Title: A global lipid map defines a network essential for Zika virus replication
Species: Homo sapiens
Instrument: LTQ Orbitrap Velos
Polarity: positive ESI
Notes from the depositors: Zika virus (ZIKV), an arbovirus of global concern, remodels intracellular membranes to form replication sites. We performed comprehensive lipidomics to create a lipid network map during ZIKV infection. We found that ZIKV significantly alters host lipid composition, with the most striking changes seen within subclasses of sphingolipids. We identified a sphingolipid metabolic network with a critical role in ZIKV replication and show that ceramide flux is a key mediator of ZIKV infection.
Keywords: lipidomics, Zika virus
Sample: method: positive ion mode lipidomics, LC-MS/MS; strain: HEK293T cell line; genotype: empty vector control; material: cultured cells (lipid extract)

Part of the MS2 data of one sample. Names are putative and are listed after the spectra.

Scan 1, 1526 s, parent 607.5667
strong (>30%): 607.567 [precursor]
medium (5-30%): 267.269 [C18H35O+] 137.133 [C10H17+] 123.117 [C9H15+] 111.117 [C8H15+] 109.101 [C8H13+] 97.101 [C7H13+] 95.086 [C7H11+]
weak (<5%): 249.258 [C18H33+] 239.238 [C16H31O+] 165.164 [C12H21+] 151.149 [C11H19+] 125.133 [C9H17+]
Scan 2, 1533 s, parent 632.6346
strong (>30%): 264.270 [C18H34N+]
medium (5-30%): 282.280 [C18H36NO+] 252.270 [C17H34N+]
Scan 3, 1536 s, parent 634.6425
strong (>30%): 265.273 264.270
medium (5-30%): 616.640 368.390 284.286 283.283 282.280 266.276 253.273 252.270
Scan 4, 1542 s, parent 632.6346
strong (>30%): 264.270 [C18H34N+]
medium (5-30%): 282.280 [C18H36NO+] 252.270 [C17H34N+]
Scan 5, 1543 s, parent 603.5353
strong (>30%): 603.537 [precursor] 265.254 [C18H33O+] 135.117 [C10H15+] 121.101 [C9H13+] 109.101 [C8H13+] 95.086 [C7H11+]
medium (5-30%): 247.243 [C18H31+] 165.164 [C12H21+] 163.149 [C12H19+] 151.149 [C11H19+] 149.133 [C11H17+] 137.133 [C10H17+] 123.117 [C9H15+] 111.117 [C8H15+] 107.086 [C8H11+] 97.101 [C7H13+] 93.070 [C7H9+]
weak (<5%): 252.269 177.164 [C13H21+] 153.128 [C10H17O+] 125.133 [C9H17+] 111.081 [C7H11O+]
Scan 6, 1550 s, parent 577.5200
strong (>30%): 577.521 [precursor] 109.101 [C8H13+] 95.086 [C7H11+]
medium (5-30%): 265.254 [C18H33O+] 247.243 [C18H31+] 239.238 [C16H31O+] 151.149 [C11H19+] 149.133 [C11H17+] 137.133 [C10H17+] 135.117 [C10H15+] 123.117 [C9H15+] 121.102 [C9H13+] 111.117 [C8H15+] 97.101 [C7H13+]
weak (<5%): 221.227 [C16H29+] 177.165 [C13H21+] 165.164 [C12H21+] 163.149 [C12H19+] 125.133 [C9H17+] 113.097 [C7H13O+] 107.086 [C8H11+] 93.070 [C7H9+]
Scan 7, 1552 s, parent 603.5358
strong (>30%): 603.537 [precursor] 265.254 [C18H33O+] 135.117 [C10H15+] 121.102 [C9H13+] 109.101 [C8H13+] 95.086 [C7H11+]
medium (5-30%): 247.243 [C18H31+] 165.165 [C12H21+] 163.149 [C12H19+] 151.149 [C11H19+] 149.133 [C11H17+] 137.133 [C10H17+] 123.117 [C9H15+] 111.117 [C8H15+] 107.086 [C8H11+] 97.101 [C7H13+] 93.070 [C7H9+]
weak (<5%): 191.180 [C14H23+] 177.164 [C13H21+] 167.144 [C11H19O+] 153.128 [C10H17O+] 111.081 [C7H11O+]
Scan 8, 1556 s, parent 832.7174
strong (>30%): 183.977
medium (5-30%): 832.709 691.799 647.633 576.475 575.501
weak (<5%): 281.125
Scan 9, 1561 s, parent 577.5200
strong (>30%): 577.521 [precursor] 95.086 [C7H11+]
medium (5-30%): 265.254 [C18H33O+] 247.243 [C18H31+] 239.238 [C16H31O+] 151.149 [C11H19+] 149.133 [C11H17+] 137.133 [C10H17+] 135.117 [C10H15+] 123.117 [C9H15+] 121.102 [C9H13+] 111.117 [C8H15+] 109.102 [C8H13+] 97.101 [C7H13+]
weak (<5%): 221.228 [C16H29+] 177.165 [C13H21+] 165.164 [C12H21+] 163.149 [C12H19+] 125.133 [C9H17+] 107.086 [C8H11+] 93.070 [C7H9+]
Scan 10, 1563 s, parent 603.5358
strong (>30%): 603.537 [precursor] 265.253 [C18H33O+] 135.117 [C10H15+] 121.101 [C9H13+] 109.101 [C8H13+] 97.101 [C7H13+] 95.086 [C7H11+]
medium (5-30%): 247.243 [C18H31+] 177.165 [C13H21+] 165.164 [C12H21+] 163.148 [C12H19+] 153.128 [C10H17O+] 151.149 [C11H19+] 149.133 [C11H17+] 137.133 [C10H17+] 123.117 [C9H15+] 111.117 [C8H15+] 107.086 [C8H11+] 93.070 [C7H9+]
weak (<5%): 191.180 [C14H23+] 113.096 [C7H13O+] 111.081 [C7H11O+]
Scan 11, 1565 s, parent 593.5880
strong (>30%): 593.589 [precursor] 95.086 [C7H11+]
medium (5-30%): 353.343 [C23H45O2+] 297.280 [C19H37O2+] 295.300 [C20H39O+] 239.238 [C16H31O+] 141.164 [C10H21+] 137.133 [C10H17+] 123.117 [C9H15+] 113.133 [C8H17+] 111.117 [C8H15+] 109.102 [C8H13+] 99.117 [C7H15+] 97.101 [C7H13+]
weak (<5%): 313.310 267.269 [C18H35O+] 257.248 [C16H33O2+] 165.164 [C12H21+] 155.180 [C11H23+] 151.149 [C11H19+] 127.148 [C9H19+] 125.133 [C9H17+]
Scan 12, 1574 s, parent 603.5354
strong (>30%): 603.537 [precursor] 265.254 [C18H33O+] 135.117 [C10H15+] 121.102 [C9H13+] 95.086 [C7H11+]
medium (5-30%): 247.243 [C18H31+] 165.164 [C12H21+] 163.149 [C12H19+] 151.149 [C11H19+] 149.133 [C11H17+] 137.133 [C10H17+] 123.117 [C9H15+] 111.117 [C8H15+] 109.101 [C8H13+] 107.086 [C8H11+] 97.101 [C7H13+] 93.070 [C7H9+]
weak (<5%): 191.180 [C14H23+] 177.165 [C13H21+] 153.128 [C10H17O+] 113.096 [C7H13O+] 111.081 [C7H11O+]
Scan 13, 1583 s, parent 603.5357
strong (>30%): 603.537 [precursor] 265.254 [C18H33O+] 135.117 [C10H15+] 121.102 [C9H13+] 109.101 [C8H13+] 95.086 [C7H11+]
medium (5-30%): 247.243 [C18H31+] 165.164 [C12H21+] 163.149 [C12H19+] 151.149 [C11H19+] 149.133 [C11H17+] 137.133 [C10H17+] 123.117 [C9H15+] 111.117 [C8H15+] 107.086 [C8H11+] 97.101 [C7H13+] 93.070 [C7H9+]
weak (<5%): 177.165 [C13H21+] 153.128 [C10H17O+] 139.112 [C9H15O+] 125.133 [C9H17+] 113.097 [C7H13O+]
Scan 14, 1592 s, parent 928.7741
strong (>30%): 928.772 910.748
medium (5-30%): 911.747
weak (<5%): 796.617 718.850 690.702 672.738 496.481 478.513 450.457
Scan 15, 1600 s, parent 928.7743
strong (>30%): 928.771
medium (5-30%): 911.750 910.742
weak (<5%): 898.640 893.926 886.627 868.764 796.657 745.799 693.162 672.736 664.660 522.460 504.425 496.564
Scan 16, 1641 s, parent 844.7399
strong (>30%): 523.474 [C33H63O4+] 203.180 [C15H23+]
medium (5-30%): 599.506 [C39H67O4+] 577.521 [C37H69O4+] 571.474 [C37H63O4+] 313.275 [C19H37O3+] 287.238 [C20H31O+] 285.244 [C17H33O3+] 269.228 [C20H29+] 211.207 [C14H27O+] 147.117 [C11H15+] 135.117 [C10H15+] 133.102 [C10H13+] 131.086 [C10H11+] 123.117 [C9H15+] 121.102 [C9H13+] 119.086 [C9H11+] 117.070 [C9H9+] 109.101 [C8H13+] 105.070 [C8H9+] 95.086 [C7H11+] 91.054 [C7H7+]
Scan 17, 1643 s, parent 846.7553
strong (>30%): 575.505 [C37H67O4+] 547.474 [C35H63O4+]
medium (5-30%): 603.537 [C39H71O4+] 601.522 [C39H69O4+] 549.490 [C35H65O4+] 265.254 [C18H33O+] 237.222 [C16H29O+] 219.212 [C16H27+] 149.133 [C11H17+] 137.133 [C10H17+] 135.117 [C10H15+] 123.117 [C9H15+] 121.101 [C9H13+] 109.101 [C8H13+] 97.101 [C7H13+] 95.086 [C7H11+]
weak (<5%): 577.521 [C37H69O4+] 573.491 [C37H65O4+] 339.291 [C21H39O3+] 311.259 [C19H35O3+] 111.117 [C8H15+]
Scan 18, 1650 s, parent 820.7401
strong (>30%): 575.506 [C37H67O4+] 549.490 [C35H65O4+] 547.475 [C35H63O4+] 521.459 [C33H61O4+]
medium (5-30%): 577.522 [C37H69O4+] 523.475 [C33H63O4+] 313.275 [C19H37O3+] 311.259 [C19H35O3+] 265.254 [C18H33O+] 239.238 [C16H31O+] 237.223 [C16H29O+] 219.212 [C16H27+] 211.207 [C14H27O+] 149.133 [C11H17+] 137.133 [C10H17+] 135.117 [C10H15+] 123.117 [C9H15+] 121.102 [C9H13+] 109.102 [C8H13+] 97.101 [C7H13+] 95.086 [C7H11+]
weak (<5%): 111.117 [C8H15+]
Scan 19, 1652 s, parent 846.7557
strong (>30%): 575.505 [C37H67O4+] 573.490 [C37H65O4+] 549.490 [C35H65O4+] 547.474 [C35H63O4+]
medium (5-30%): 601.522 [C39H69O4+] 577.520 [C37H69O4+] 523.474 [C33H63O4+] 339.291 [C21H39O3+] 313.275 [C19H37O3+] 311.260 [C19H35O3+] 265.254 [C18H33O+] 263.238 [C18H31O+] 237.222 [C16H29O+] 219.212 [C16H27+] 149.133 [C11H17+] 137.133 [C10H17+] 135.117 [C10H15+] 123.117 [C9H15+] 121.102 [C9H13+] 109.101 [C8H13+] 97.101 [C7H13+] 95.086 [C7H11+]
Scan 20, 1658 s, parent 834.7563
strong (>30%): 589.521 [C38H69O4+] 575.506 [C37H67O4+] 563.505 [C36H67O4+] 561.490 [C36H65O4+] 549.490 [C35H65O4+] 535.475 [C34H63O4+]
medium (5-30%): 547.475 [C35H63O4+] 265.254 [C18H33O+] 251.238 [C17H31O+] 239.238 [C16H31O+] 237.222 [C16H29O+] 149.133 [C11H17+] 137.133 [C10H17+] 135.117 [C10H15+] 123.117 [C9H15+] 121.102 [C9H13+] 111.117 [C8H15+] 109.101 [C8H13+] 97.101 [C7H13+] 95.086 [C7H11+]
weak (<5%): 219.212 [C16H27+] 151.149 [C11H19+]
Scan 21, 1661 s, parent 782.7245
strong (>30%): 537.489 [C34H65O4+] 523.474 [C33H63O4+] 509.458 [C32H61O4+]
medium (5-30%): 565.520 [C36H69O4+] 551.505 [C35H67O4+] 495.442 [C31H59O4+] 239.238 [C16H31O+] 225.222 [C15H29O+] 211.207 [C14H27O+] 137.133 [C10H17+] 123.117 [C9H15+] 111.117 [C8H15+] 109.101 [C8H13+] 97.101 [C7H13+] 95.086 [C7H11+]
Scan 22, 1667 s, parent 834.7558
strong (>30%): 575.505 [C37H67O4+] 563.505 [C36H67O4+] 561.489 [C36H65O4+] 549.490 [C35H65O4+] 535.474 [C34H63O4+] 95.086 [C7H11+]
medium (5-30%): 589.521 [C38H69O4+] 577.521 [C37H69O4+] 537.489 [C34H65O4+] 313.274 [C19H37O3+] 265.254 [C18H33O+] 251.238 [C17H31O+] 239.238 [C16H31O+] 237.222 [C16H29O+] 219.212 [C16H27+] 149.133 [C11H17+] 137.133 [C10H17+] 135.117 [C10H15+] 123.117 [C9H15+] 121.101 [C9H13+] 109.101 [C8H13+] 97.101 [C7H13+]
Scan 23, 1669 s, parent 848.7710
strong (>30%): 577.521 [C37H69O4+] 575.506 [C37H67O4+] 550.494 549.491 [C35H65O4+]
medium (5-30%): 604.541 603.538 [C39H71O4+] 578.525 576.510 265.254 [C18H33O+] 247.243 [C18H31+] 239.238 [C16H31O+] 237.223 [C16H29O+] 149.133 [C11H17+] 137.133 [C10H17+] 135.117 [C10H15+] 123.117 [C9H15+] 121.102 [C9H13+] 111.117 [C8H15+] 109.102 [C8H13+] 97.101 [C7H13+] 95.086 [C7H11+]
weak (<5%): 211.207 [C14H27O+]
Scan 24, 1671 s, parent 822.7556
strong (>30%): 577.522 [C37H69O4+] 549.490 [C35H65O4+] 523.474 [C33H63O4+]
medium (5-30%): 578.525 551.505 [C35H67O4+] 550.493 524.478 265.254 [C18H33O+] 239.238 [C16H31O+] 211.207 [C14H27O+] 137.133 [C10H17+] 123.117 [C9H15+] 109.102 [C8H13+] 97.101 [C7H13+] 95.086 [C7H11+]
weak (<5%): 135.117 [C10H15+] 121.102 [C9H13+] 111.117 [C8H15+]
Scan 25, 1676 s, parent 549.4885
strong (>30%): 549.490 [precursor] 135.117 [C10H15+] 123.117 [C9H15+] 121.102 [C9H13+] 109.101 [C8H13+] 95.086 [C7H11+]
medium (5-30%): 265.254 [C18H33O+] 239.238 [C16H31O+] 237.222 [C16H29O+] 219.212 [C16H27+] 211.206 [C14H27O+] 163.149 [C12H19+] 151.149 [C11H19+] 149.133 [C11H17+] 137.133 [C10H17+] 111.117 [C8H15+] 107.086 [C8H11+] 97.101 [C7H13+] 93.070 [C7H9+]
weak (<5%): 247.243 [C18H31+] 139.112 [C9H15O+] 111.081 [C7H11O+]

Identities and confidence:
1 (607.5667): Ion formula C39H75O4+; adduct and structure open. Class: Glycerolipids.
2 (632.6346): [M+H-H2O]+ of Cer 18:1;O2/24:0, C42H83NO3 (rule-based lipid annotation).
3 (634.6425): No confident match or formula.
4 (632.6346): Cer 18:1;O2/24:0, C42H83NO3, [M+H-H2O]+; ceramide by its class-specific fragments.
5 (603.5353): Ion C39H71O4+, likely [M+H-H2O]+ of C39H72O5; structure open.
6 (577.5200): Ion formula C37H69O4+; adduct and structure open.
7 (603.5358): Ion C39H71O4+, likely [M+H-H2O]+ of C39H72O5; structure open.
8 (832.7174): Unassigned.
9 (577.5200): Ion formula C37H69O4+; adduct and structure open. Confidence 1.00.
10 (603.5358): Ion C39H71O4+, likely [M+H-H2O]+ of C39H72O5; structure open. Confidence 0.96.
11 (593.5880): Tentative composition C39H77O3+. This ion alone may not settle the call. Confidence 0.54.
12 (603.5354): Ion C39H71O4+, likely [M+H-H2O]+ of C39H72O5; structure open.
13 (603.5357): Ion C39H71O4+, likely [M+H-H2O]+ of C39H72O5; structure open. Confidence 0.96.
14 (928.7741): Unassigned.
15 (928.7743): Unknown.
16 (844.7399): Level 3: TG 50:4 | C53H94O6 | [M+NH4]+.
17 (846.7553): [M+NH4]+ of TG 50:3, C53H96O6 (rule-based lipid annotation).
18 (820.7401): [M+NH4]+ of TG 48:2, C51H94O6 (rule-based lipid annotation).
19 (846.7557): Lipid: TG 50:3 (C53H96O6, [M+NH4]+).
20 (834.7563): [M+NH4]+ of TG 49:2, C52H96O6 (rule-based lipid annotation).
21 (782.7245): [M+NH4]+ of TG 45:0, C48H92O6 (rule-based lipid annotation).
22 (834.7558): triacylglycerol; TG 49:2; C52H96O6; [M+NH4]+.
23 (848.7710): Lipid: TG 50:2 (C53H98O6, [M+NH4]+). Only the total of carbons and double bonds is known.
24 (822.7556): [M+NH4]+ of TG 48:1, C51H96O6 (rule-based lipid annotation). Sum composition; the individual chains are not resolved.
25 (549.4885): Ion formula C35H65O4+; adduct and structure open. Class: Glycerolipids. Confidence 0.99.
